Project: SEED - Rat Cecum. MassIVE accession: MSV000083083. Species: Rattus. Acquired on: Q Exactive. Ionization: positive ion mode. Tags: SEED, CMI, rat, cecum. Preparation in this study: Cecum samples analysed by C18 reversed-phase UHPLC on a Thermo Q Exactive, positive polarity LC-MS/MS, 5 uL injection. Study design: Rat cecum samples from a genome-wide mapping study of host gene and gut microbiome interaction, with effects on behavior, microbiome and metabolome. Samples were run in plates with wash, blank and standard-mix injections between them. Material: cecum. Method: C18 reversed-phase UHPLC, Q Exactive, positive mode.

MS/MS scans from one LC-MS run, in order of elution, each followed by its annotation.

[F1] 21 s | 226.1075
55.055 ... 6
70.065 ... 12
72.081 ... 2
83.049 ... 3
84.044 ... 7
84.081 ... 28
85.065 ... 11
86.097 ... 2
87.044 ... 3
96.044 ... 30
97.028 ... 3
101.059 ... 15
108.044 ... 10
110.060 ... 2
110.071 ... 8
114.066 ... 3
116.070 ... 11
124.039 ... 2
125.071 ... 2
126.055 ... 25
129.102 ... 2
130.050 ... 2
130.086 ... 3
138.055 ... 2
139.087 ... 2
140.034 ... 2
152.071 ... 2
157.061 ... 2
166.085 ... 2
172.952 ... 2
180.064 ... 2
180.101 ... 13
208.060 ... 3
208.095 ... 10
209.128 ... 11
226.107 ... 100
Likely formula C11H15NO4 ([M+H]+, ion C11H16NO4+).

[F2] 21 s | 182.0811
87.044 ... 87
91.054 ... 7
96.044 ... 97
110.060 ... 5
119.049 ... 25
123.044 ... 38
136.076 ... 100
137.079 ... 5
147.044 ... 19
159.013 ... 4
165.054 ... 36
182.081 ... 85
C9H11NO3, [M+H]+: Tyrosine or an isomer (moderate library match). NC(Cc1ccc(O)cc1)C(=O)O. Class: Carboxylic acids and derivatives.

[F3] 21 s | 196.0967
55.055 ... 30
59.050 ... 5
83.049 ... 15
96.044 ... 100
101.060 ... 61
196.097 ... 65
Composition C10H14NO3+; not identified further.
Possible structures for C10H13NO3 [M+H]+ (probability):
- 0.14 5-(4-oxo-1-pyridinyl)pentanoic acid, O=C(O)CCCCn1ccc(=O)cc1
- 0.03 O=C([O-])CCCC[n+]1cccc(O)c1 (in silico)
- 0.83 something else

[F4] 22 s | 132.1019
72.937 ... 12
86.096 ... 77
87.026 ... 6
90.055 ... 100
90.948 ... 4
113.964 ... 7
Likely formula C6H13NO2 ([M+H]+, ion C6H14NO2+). Likely class: Carboxylic acids and derivatives.

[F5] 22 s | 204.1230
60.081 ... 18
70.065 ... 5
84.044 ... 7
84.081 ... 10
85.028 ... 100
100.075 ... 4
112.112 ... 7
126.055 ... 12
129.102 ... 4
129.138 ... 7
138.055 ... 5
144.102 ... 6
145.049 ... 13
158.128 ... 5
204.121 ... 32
Composition C9H18NO4+; not identified further.

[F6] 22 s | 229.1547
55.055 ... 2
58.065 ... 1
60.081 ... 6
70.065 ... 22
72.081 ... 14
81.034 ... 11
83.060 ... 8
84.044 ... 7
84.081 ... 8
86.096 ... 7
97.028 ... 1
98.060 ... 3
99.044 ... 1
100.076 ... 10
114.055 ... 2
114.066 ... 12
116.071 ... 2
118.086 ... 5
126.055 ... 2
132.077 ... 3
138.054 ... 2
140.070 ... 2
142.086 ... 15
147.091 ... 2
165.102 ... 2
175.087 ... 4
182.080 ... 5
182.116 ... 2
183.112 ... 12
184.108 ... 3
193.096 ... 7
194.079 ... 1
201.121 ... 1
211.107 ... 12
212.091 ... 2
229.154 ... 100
Composition C11H21N2O3+; not identified further.

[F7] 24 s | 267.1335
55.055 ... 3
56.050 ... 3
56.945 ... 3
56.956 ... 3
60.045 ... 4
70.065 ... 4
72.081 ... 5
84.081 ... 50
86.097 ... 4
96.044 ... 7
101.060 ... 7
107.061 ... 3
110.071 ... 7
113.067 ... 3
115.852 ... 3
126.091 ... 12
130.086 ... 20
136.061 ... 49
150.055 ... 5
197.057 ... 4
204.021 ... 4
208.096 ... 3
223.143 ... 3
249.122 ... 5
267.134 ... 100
Composition C13H19N2O4+; not identified further. Another ion of the same compound would help confirm this.

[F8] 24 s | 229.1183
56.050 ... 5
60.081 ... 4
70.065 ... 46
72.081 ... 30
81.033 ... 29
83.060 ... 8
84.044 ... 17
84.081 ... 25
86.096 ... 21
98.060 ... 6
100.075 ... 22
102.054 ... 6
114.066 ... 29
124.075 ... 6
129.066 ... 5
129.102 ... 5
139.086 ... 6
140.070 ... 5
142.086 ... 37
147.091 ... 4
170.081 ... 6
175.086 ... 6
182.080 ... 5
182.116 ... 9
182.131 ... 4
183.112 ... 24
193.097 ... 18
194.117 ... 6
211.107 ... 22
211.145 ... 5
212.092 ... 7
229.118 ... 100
Composition C10H17N2O4+; not identified further. Likely class: Carboxylic acids and derivatives.
